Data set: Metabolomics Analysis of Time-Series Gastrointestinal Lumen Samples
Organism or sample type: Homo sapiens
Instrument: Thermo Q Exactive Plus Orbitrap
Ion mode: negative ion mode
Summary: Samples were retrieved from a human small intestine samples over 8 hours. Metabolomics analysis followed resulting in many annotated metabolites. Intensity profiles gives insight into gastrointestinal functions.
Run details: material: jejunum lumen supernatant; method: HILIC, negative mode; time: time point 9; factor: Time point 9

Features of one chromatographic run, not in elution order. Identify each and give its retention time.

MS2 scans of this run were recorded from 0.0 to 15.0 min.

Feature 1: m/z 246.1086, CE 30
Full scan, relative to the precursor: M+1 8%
strong (>30%): 74.0231 [C2H4NO2-] 202.0820 [C7H12N3O4- loss of C2H4O] 246.1085 [C9H16N3O5- (precursor)]
medium (5-30%): 70.0282 [C3H4NO-] 87.0549 [C3H7N2O-] 127.0494 [C5H7N2O2-] 140.0814 [C6H10N3O-] 141.0659 [C6H9N2O2-] 185.0558 [C7H9N2O4- loss of C2H7NO]
weak (<5%): 145.0605 158.0918 [C6H12N3O2- loss of C3H4O3]
Annotation: Likely formula C9H17N3O5 ([M-H]-, ion C9H16N3O5-). Class: Carboxylic acids and derivatives. Estimated probability 1.00. Elutes at 9.2 min.

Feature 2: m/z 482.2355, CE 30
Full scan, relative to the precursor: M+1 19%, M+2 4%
strong (>30%): 154.0607 [C6H8N3O2-] 482.2353 [C20H32N7O7- (precursor)]
medium (5-30%): 110.0708 [C5H8N3-] 181.1084 [C8H13N4O-] 186.1238 [C8H16N3O2-] 207.0887 [C11H13NO3-•] 225.0980 [C9H13N4O3-] 238.1303 [C12H18N2O3-•] 243.1446 [C10H19N4O3-] 452.2270
weak (<5%): 93.0437 113.0337 169.0969 203.0925 [C10H11N4O-] 273.1558 351.2151 395.2050 408.2366
Annotation: Likely formula C20H33N7O7 ([M-H]-, ion C20H32N7O7-). Estimated probability 0.97. Elutes at 9.2 min.

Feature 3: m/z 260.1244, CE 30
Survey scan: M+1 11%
strong (>30%): 116.0701 [C5H10NO2-] 129.1017 [C6H13N2O-] 186.1235 [C8H16N3O2- loss of C2H2O3] 260.1245 [C10H18N3O5- (precursor)]
medium (5-30%): 143.0449 [C5H7N2O3-] 230.1136 [C9H16N3O4- loss of CH2O]
weak (<5%): 54.0804 55.0538 [C4H7-] 72.0448 [C3H6NO-] 85.0390 [C3H5N2O-] 96.9859 113.0339 [C4H5N2O2-] 154.1653
Annotation: The ion is C10H18N3O5-. Estimated probability 1.00. Elutes at 8.5 min.

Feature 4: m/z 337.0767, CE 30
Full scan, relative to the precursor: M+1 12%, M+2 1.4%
strong (>30%): 337.0764 [C12H17O11- (precursor)]
medium (5-30%): 59.0123 [C2H3O2-] 71.0123 [C3H3O2-] 72.9914 [C2HO3-] 75.0072 [C2H3O3-] 85.0279 [C4H5O2-] 87.0070 [C3H3O3-] 99.0071 [C4H3O3-] 113.0228 [C5H5O3-] 161.0439 [C6H9O5-]
weak (<5%): 89.0225 [C3H5O3-] 97.0275 [C5H5O2-] 115.0017 [C4H3O4-] 117.0177 [C4H5O4-] 143.0333 [C6H7O4-] 175.0237 [C6H7O6-] 227.9124 275.0764 [C11H15O8- loss of CH2O3]
Annotation: Likely formula C12H18O11 ([M-H]-, ion C12H17O11-). Class: Organooxygen compounds. Estimated probability 0.97. Elutes at 8.8 min.

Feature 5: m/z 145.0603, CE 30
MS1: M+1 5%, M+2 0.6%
strong (>30%): 88.0389 [C3H6NO2- loss of C2H3NO] 101.0703 [C4H9N2O- loss of CO2] 127.0496 [C5H7N2O2- loss of H2O] 128.0341 [C5H6NO3- loss of NH3] 145.0603 [C5H9N2O3- (precursor)]
medium (5-30%): 61.0122 84.0440 [C4H6NO- loss of CH3NO2] 86.0236 [C3H4NO2- loss of C2H5NO] 109.0393 [C5H5N2O- loss of 2 H2O]
Annotation: The ion is C5H9N2O3-. May be an in-source fragment. Estimated probability 1.00. Elutes at 8.7 min.

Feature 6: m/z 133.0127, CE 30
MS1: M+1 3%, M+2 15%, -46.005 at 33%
strong (>30%): 71.0122 [C3H3O2- loss of CH2O3] 115.0019 [C4H3O4- loss of H2O]
medium (5-30%): 133.0124 [C4H5O5- (precursor)]
Annotation: The ion is C4H5O5-. Estimated probability 0.92. Elutes at 9.4 min.

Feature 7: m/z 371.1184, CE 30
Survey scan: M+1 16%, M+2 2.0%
strong (>30%): 179.0545 [C6H11O6-] 191.0555 [C7H11O6-]
medium (5-30%): 63.0175 90.0489 108.0952 118.9829 153.0188 [C7H5O4-] 161.0438 [C6H9O5-]
Annotation: The ion is C13H23O12-. Estimated probability 0.92. Elutes at 9.6 min.

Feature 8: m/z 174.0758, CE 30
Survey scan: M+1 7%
strong (>30%): 130.0858 [C6H12NO2- loss of CO2] 156.0651 [C7H10NO3- loss of H2O] 174.0758 [C7H12NO4- (precursor)]
medium (5-30%): 155.9457
weak (<5%): 99.9244
Annotation: Likely formula C7H13NO4 ([M-H]-, ion C7H12NO4-). Estimated probability 0.99. Elutes at 8.2 min.
Structure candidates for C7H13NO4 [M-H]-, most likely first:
  2-(dimethylamino)pentanedioic acid, CN(C)C(CCC(=O)O)C(=O)O (28%)
  2-(ethylamino)pentanedioic acid, CCNC(CCC(=O)O)C(=O)O (10%)
  not listed (62%)

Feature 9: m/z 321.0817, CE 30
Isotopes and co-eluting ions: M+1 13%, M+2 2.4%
strong (>30%): 321.0815 [C12H17O10- (precursor)]
medium (5-30%): 113.0228 [C5H5O3-] 113.9943 [C4H2O4-•] 174.0155 [C6H6O6-•] 261.0602 [C10H13O8- loss of C2H4O2]
weak (<5%): 71.0121 [C3H3O2-] 74.1030 83.0119 85.0278 [C4H5O2-] 87.0070 [C3H3O3-] 99.0072 [C4H3O3-] 123.0817 125.0223 127.0015 [C5H3O4-] 129.0178 [C5H5O4-] 157.0125 [C6H5O5-] 217.0706 [C9H13O6-]
Annotation: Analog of ascorbyl glucoside (O=C1OC(C(O)CO)C(O)=C1OC1OC(CO)C(O)C(O)C1O); mass difference -15.9949, -O. That gives C12H18O10 ([M-H]-). Suggests one oxygen fewer (a deoxy form). The link is tentative. Elutes at 8.5 min.

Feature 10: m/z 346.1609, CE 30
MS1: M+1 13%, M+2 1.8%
strong (>30%): 115.0021 [C4H3O4-] 186.1234 [C8H16N3O2-] 346.1608 [C14H24N3O7- (precursor)]
medium (5-30%): 71.0123 [C3H3O2-] 88.0388 [C3H6NO2-] 132.0287 [C4H6NO4-] 169.0968 [C8H13N2O2-] 187.1079 [C8H15N2O3-] 230.1499 231.1340 [C10H19N2O4-] 258.1447 302.1710 [C13H24N3O5- loss of CO2]
weak (<5%): 129.1009 213.1232
Annotation: The ion is C14H24N3O7-. Estimated probability 0.99. Elutes at 8.2 min.

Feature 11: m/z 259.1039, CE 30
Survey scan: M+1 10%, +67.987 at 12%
strong (>30%): 96.0075 [C4H2NO2-] 113.0342 [C4H5N2O2-] 114.0180 [C4H4NO3-] 145.0604 [C5H9N2O3-] 191.0530 259.1038 [C9H15N4O5- (precursor)]
medium (5-30%): 70.0282 [C3H4NO-] 127.0493 [C5H7N2O2-] 144.0767 [C5H10N3O2-] 156.0769 [C6H10N3O2-] 241.0929 [C9H13N4O4- loss of H2O] 242.0782
weak (<5%): 128.0338 [C5H6NO3-] 158.0601 197.1030 [C8H13N4O2- loss of CH2O3]
Annotation: Likely formula C9H16N4O5 ([M-H]-, ion C9H15N4O5-). Estimated probability 1.00. Elutes at 9.5 min.
Structure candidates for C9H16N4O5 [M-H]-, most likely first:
  Asn-Gln, NC(=O)CCC(NC(=O)C(N)CC(N)=O)C(=O)O (7%)
  Glutaminyl-asparagine, NC(=O)CCC(N)C(=O)NC(CC(N)=O)C(=O)O (5%)
  not listed (88%)

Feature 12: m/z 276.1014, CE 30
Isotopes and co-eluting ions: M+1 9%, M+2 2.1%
strong (>30%): 148.0421 [C5H10NO2S-] 276.1015 [C10H18N3O4S- (precursor)]
medium (5-30%): 161.0744 [C6H13N2OS-] 184.1080 [C8H14N3O2- loss of C2H4O2S] 199.8731 214.1017 228.0990 232.1117 [C9H18N3O2S- loss of CO2]
weak (<5%): 58.0285 [C2H4NO-] 81.0422 97.9485 127.0498 [C5H7N2O2-] 137.8515 139.0550 173.0736 [C7H13N2OS-] 202.1452
Annotation: Likely formula C10H19N3O4S ([M-H]-, ion C10H18N3O4S-). Estimated probability 0.95. Elutes at 8.2 min.
Structure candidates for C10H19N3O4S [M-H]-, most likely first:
  Gln-Met, CSCCC(NC(=O)C(N)CCC(N)=O)C(=O)O (49%)
  not listed (51%)

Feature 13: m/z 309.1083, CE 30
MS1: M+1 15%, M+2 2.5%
strong (>30%): 128.0335 [C5H6NO3-] 180.0649 [C9H10NO3-] 265.1181 [C13H17N2O4- loss of CO2] 291.0981 309.1081 [C14H17N2O6- (precursor)]
medium (5-30%): 58.9370 102.0543 [C4H8NO2-] 107.0488 [C7H7O-] 184.9950 185.0557 [C7H9N2O4-]
weak (<5%): 84.0444 [C4H6NO-] 183.9564
Annotation: The ion is C14H17N2O6-. Estimated probability 1.00. Elutes at 8.5 min.

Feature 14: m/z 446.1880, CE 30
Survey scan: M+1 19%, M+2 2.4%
strong (>30%): 96.0076 [C4H2NO2-] 154.0129 [C6H4NO4-] 195.0762 [C9H11N2O3-] 212.1031 309.1200 367.1259 446.1863 [C17H28N5O9- (precursor)]
medium (5-30%): 74.0233 [C2H4NO2-] 113.0343 [C4H5N2O2-] 151.0866 [C8H11N2O-] 171.0397 [C6H7N2O4-] 194.0918 [C9H12N3O2-] 230.1143 292.0937 310.1060 [C16H14N4O3-•] 327.1290 [C13H19N4O6-] 411.1511 428.1793
Annotation: Likely formula C17H29N5O9 ([M-H]-, ion C17H28N5O9-). Class: Polypeptides. Estimated probability 0.97. Elutes at 9.4 min.

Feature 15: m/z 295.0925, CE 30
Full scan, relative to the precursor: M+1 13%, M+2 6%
strong (>30%): 115.0021 [C4H3O4-] 179.0809 [C9H11N2O2-] 180.0653 [C9H10NO3-] 251.1035 295.0924 [C13H15N2O6- (precursor)]
medium (5-30%): 71.0124 [C3H3O2-] 71.0236 [C2H3N2O-] 88.0389 [C3H6NO2-] 107.0491 [C7H7O-] 145.0605 [C5H9N2O3-] 159.0771 162.0552 [C9H8NO2-] 277.0817 [C13H13N2O5- loss of H2O]
Annotation: The ion is C13H15N2O6-. Estimated probability 1.00. Elutes at 8.5 min.

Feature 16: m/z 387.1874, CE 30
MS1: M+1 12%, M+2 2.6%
strong (>30%): 128.0338 [C5H6NO3-] 258.1449 387.1870 [C16H27N4O7- (precursor)]
medium (5-30%): 59.0122 71.0121 88.0389 [C3H6NO2-] 89.0228 [C3H5O3-] 102.0545 [C4H8NO2-] 115.0860 [C5H11N2O-] 146.0443 [C5H8NO4-] 173.0917 [C7H13N2O3-] 179.0545 [C6H11O6-] 187.1077 [C8H15N2O3-] 196.1432 [C10H18N3O-] 343.1974 [C15H27N4O5- loss of CO2]
weak (<5%): 124.0391 [C6H6NO2-] 129.1018 239.1500
Annotation: The ion is C16H27N4O7-. Estimated probability 1.00. Elutes at 8.5 min.

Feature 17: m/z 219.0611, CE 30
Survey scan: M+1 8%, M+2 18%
strong (>30%): 88.0388 [C3H6NO2-] 103.0497 [C3H7N2O2-] 104.0337 [C3H6NO3-] 115.0020 [C4H3O4-] 145.0602 [C5H9N2O3- loss of C2H2O3] 219.0616 [C7H11N2O6- (precursor)]
medium (5-30%): 71.0124 [C3H3O2-] 71.0234 [C2H3N2O-] 73.0392 [C2H5N2O-] 175.0712 [C6H11N2O4- loss of CO2] 201.0510 [C7H9N2O5- loss of H2O]
weak (<5%): 62.9795 74.0231 [C2H4NO2-] 132.0284 168.8142 173.0451
Annotation: The ion is C7H11N2O6-. Estimated probability 1.00. Elutes at 9.5 min.

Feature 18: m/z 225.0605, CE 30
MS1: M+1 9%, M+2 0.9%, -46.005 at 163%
strong (>30%): 179.0551 [C6H11O6- loss of CH2O2]
medium (5-30%): 99.0294 150.1723 161.0450 [C6H9O5- loss of CH2O2 + H2O]
Annotation: The ion is C7H13O8-. Estimated probability 0.92. Elutes at 8.9 min.

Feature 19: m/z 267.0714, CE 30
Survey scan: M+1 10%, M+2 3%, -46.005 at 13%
strong (>30%): 113.0229 [C5H5O3-] 267.0714 [C9H15O9- (precursor)]
medium (5-30%): 59.0123 [C2H3O2-] 71.0122 [C3H3O2-] 75.0072 [C2H3O3-] 85.0279 [C4H5O2-] 87.0073 [C3H3O3-] 89.0227 [C3H5O3-] 95.0121 [C5H3O2-] 99.0070 [C4H3O3-]
weak (<5%): 117.0170 174.1349 175.0242 249.0615
Annotation: The ion is C9H15O9-. Estimated probability 1.00. Elutes at 9.2 min.

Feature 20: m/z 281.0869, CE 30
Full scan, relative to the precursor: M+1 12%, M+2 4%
strong (>30%): 71.0123 [C3H3O2-] 85.0280 [C4H5O2-] 113.0228 [C5H5O3-] 281.0861 [C10H17O9- (precursor)]
medium (5-30%): 52.9159 85.9285 87.0073 [C3H3O3-] 205.0700 [C8H13O6- loss of C2H4O3] 251.8978
Annotation: Likely formula C10H18O9 ([M-H]-, ion C10H17O9-). Estimated probability 0.96. Elutes at 8.5 min.

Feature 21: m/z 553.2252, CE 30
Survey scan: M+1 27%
strong (>30%): 277.1291 449.1770 [C19H25N6O7-] 479.1882 [C22H29N3O9-•] 509.1968 [C21H29N6O9- loss of C2H4O] 553.2246 [C23H33N6O10- (precursor)]
medium (5-30%): 113.0341 [C4H5N2O2-] 131.0452 [C4H7N2O3-] 156.0765 [C6H10N3O2-] 163.0858 [C9H11N2O-] 188.0673 201.0980 [C7H13N4O3-] 203.0816 [C11H11N2O2-] 213.0985 220.1084 245.0885 259.1186 [C13H15N4O2-] 392.1573 [C22H22N3O4-] 417.1909
Annotation: The ion is C23H33N6O10-. Estimated probability 0.91. Elutes at 9.0 min.

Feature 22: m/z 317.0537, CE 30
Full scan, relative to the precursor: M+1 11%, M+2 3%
strong (>30%): 317.0535 [C9H17O10S- (precursor)]
medium (5-30%): 80.9635 [HO3S-] 225.0066 [C6H9O7S- loss of C3H8O3]
weak (<5%): 68.0434 78.9842 [CH3O2S-] 88.0388 94.9794 [CH3O3S-] 105.0449 112.9843 125.0232 [C6H5O3-] 127.0495 134.0328 134.9747 [C3H3O4S-] 148.9893 [C4H5O4S-] 152.9849 [C3H5O5S-] 164.9847 [C4H5O5S-] 184.0722 273.1196
Annotation: Likely formula C9H18O10S ([M-H]-, ion C9H17O10S-). Estimated probability 0.95. Elutes at 9.1 min.
Structure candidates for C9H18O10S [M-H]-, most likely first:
  O=S(=O)(O)CC1OC(OCC(O)CO)C(O)C(O)C1O (44%)
  O=S(=O)(O)CC1OC(OC(CO)CO)C(O)C(O)C1O (19%)
  not listed (37%)

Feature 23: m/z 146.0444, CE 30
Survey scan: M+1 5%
strong (>30%): 102.0545 [C4H8NO2- loss of CO2] 128.0337 [C5H6NO3- loss of H2O]
medium (5-30%): 146.0440 [C5H8NO4- (precursor)]
weak (<5%): 85.0323
Annotation: Best structure, with high confidence: glutamic acid, NC(CCC(=O)O)C(=O)O (C5H9NO4, [M-H]-). Estimated probability 0.96. Elutes at 8.9 min.
Structure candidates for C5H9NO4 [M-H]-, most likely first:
  glutamic acid, NC(CCC(=O)O)C(=O)O (96%)
  not listed (4%)

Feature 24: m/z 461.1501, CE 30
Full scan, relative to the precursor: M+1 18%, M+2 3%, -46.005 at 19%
strong (>30%): 415.1441 [C15H27O13- loss of CH2O2]
medium (5-30%): 59.0123 [C2H3O2-] 71.0124 [C3H3O2-] 89.0228 [C3H5O3-] 101.0229 [C4H5O3-] 113.0232 [C5H5O3-] 119.0337 [C4H7O4-] 179.0547 [C6H11O6-] 235.0812 [C9H15O7-]
weak (<5%): 85.0282 95.8927 143.0331 [C6H7O4-] 238.9303 249.8076 390.9678
Annotation: The ion is C16H29O15-. Class: Glycerolipids. Estimated probability 0.99. Elutes at 9.4 min.

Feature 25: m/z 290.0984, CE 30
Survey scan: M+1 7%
strong (>30%): 211.0350 [C8H7N2O5- loss of C2H9NO2] 228.0614 [C8H10N3O5- loss of C2H6O2]
medium (5-30%): 113.0340 [C4H5N2O2-] 167.0448 [C7H7N2O3-] 272.0870 [C10H14N3O6- loss of H2O]
weak (<5%): 84.0072 [C3H2NO2-] 110.0226 151.8060
Annotation: Likely formula C10H17N3O7 ([M-H]-, ion C10H16N3O7-). Estimated probability 0.99. Elutes at 9.6 min.
Structure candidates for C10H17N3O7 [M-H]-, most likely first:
  Asp-Thr-Gly, CC(O)C(NC(=O)C(N)CC(=O)O)C(=O)NCC(=O)O (8%)
  Asp-Gly-Thr, CC(O)C(NC(=O)CNC(=O)C(N)CC(=O)O)C(=O)O (6%)
  not listed (86%)

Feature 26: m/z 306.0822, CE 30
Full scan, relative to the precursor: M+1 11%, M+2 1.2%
strong (>30%): 115.0019 [C4H3O4-] 190.0707 [C7H12NO5-] 306.0822 [C11H16NO9- (precursor)]
medium (5-30%): 88.0386 [C3H6NO2-] 191.0540 [C7H11O6-] 262.0912 [C10H16NO7- loss of CO2]
weak (<5%): 71.0118 78.1127 85.0278 [C4H5O2-] 132.0285 [C4H6NO4-] 172.0592 192.8295 288.0705 [C11H14NO8- loss of H2O]
Annotation: Tentative composition C11H16NO9-. Estimated probability 0.89. Elutes at 8.7 min.

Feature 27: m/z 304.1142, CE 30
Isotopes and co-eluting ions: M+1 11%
strong (>30%): 128.0336 [C5H6NO3-]
medium (5-30%): 88.0388 [C3H6NO2-] 102.0543 [C4H8NO2-] 104.0335 [C3H6NO3-] 113.0343 [C4H5N2O2-] 118.0490 [C4H8NO3-] 130.0595 131.0449 [C4H7N2O3-] 146.0440 [C5H8NO4-] 175.0714 [C6H11N2O4-] 181.0613 [C8H9N2O3-] 199.0712 [C8H11N2O4-] 304.1130 [C11H18N3O7- (precursor)]
weak (<5%): 57.0019 138.0220
Annotation: Likely formula C11H19N3O7 ([M-H]-, ion C11H18N3O7-). Estimated probability 0.84. Elutes at 9.2 min.
Structure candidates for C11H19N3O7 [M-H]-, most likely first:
  Ala-Ser-Glu, CC(N)C(=O)NC(CO)C(=O)NC(CCC(=O)O)C(=O)O (10%)
  Ser-Ala-Glu, CC(NC(=O)C(N)CO)C(=O)NC(CCC(=O)O)C(=O)O (6%)
  Gly-Thr-Glu, CC(O)C(NC(=O)CN)C(=O)NC(CCC(=O)O)C(=O)O (5%)
  not listed (79%)
